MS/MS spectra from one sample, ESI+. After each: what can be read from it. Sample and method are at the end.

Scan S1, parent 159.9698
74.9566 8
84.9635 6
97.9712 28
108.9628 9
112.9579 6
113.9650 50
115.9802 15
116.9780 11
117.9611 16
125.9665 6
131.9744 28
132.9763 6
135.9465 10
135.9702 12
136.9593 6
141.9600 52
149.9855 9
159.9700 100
Composition C4H2NO4S+; not identified further. RT = 14.8 min.
Assigned peaks: m/z 113.9650 C3NO2S+ | m/z 115.9802 C3H2NO2S+ | m/z 131.9744 C3H2NO3S+ | m/z 141.9600 C4NO3S+ | m/z 159.9700 C4H2NO4S+ precursor

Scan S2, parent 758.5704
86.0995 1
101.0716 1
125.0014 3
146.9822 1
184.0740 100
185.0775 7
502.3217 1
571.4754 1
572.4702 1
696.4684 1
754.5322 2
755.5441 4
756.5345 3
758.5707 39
PC 34:2, C42H80NO8P, [M+H]+; phosphatidylcholine by its class-specific fragments. Only the total of carbons and double bonds is known. RT = 11.4 min.
Assigned peaks: m/z 184.0740 C5H15NO4P+ | m/z 758.5707 C42H81NO8P+ precursor

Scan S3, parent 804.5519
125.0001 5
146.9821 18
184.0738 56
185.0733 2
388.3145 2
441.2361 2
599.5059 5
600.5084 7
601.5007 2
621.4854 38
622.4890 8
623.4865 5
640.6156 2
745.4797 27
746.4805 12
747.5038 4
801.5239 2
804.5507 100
Composition C44H80NNaO8P+; not identified further. Likely class: Glycerophospholipids. RT = 11.2 min.
Assigned peaks: m/z 146.9821 C2H5NaO4P+ | m/z 745.4797 C41H71NaO8P+ | m/z 804.5507 C44H80NNaO8P+ precursor

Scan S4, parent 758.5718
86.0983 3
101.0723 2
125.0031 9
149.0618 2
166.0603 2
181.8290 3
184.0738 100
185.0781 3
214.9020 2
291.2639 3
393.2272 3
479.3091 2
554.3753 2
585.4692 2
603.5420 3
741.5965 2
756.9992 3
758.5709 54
PC 34:2, C42H80NO8P, [M+H]+; phosphatidylcholine by its class-specific fragments. RT = 13.1 min.
Assigned peaks: m/z 184.0738 C5H15NO4P+ | m/z 758.5709 C42H81NO8P+ precursor

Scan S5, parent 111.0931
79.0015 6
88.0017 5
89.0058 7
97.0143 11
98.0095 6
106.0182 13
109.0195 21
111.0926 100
Unknown. RT = 14.6 min

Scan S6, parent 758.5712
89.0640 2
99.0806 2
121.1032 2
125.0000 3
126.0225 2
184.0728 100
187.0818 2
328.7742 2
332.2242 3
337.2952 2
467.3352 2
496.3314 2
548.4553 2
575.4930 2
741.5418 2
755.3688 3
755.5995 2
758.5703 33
Lipid: PC 34:2 (C42H80NO8P, [M+H]+). RT = 13.1 min.
Assigned peaks: m/z 184.0728 C5H15NO4P+ | m/z 758.5703 C42H81NO8P+ precursor

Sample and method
Source: Mus musculus
Acquired on: maXis
Sample: strain: C57Bl/6; health: Colon, NASH, obese, CD8KO; material: feces; extract: ethanol-water (9:1); treatment: high-fat diet; genotype: Cd8a knockout; antibiotics: none; time: 11 months; method: reverse phase C18, ESI positive, maXis Impact HD
Project: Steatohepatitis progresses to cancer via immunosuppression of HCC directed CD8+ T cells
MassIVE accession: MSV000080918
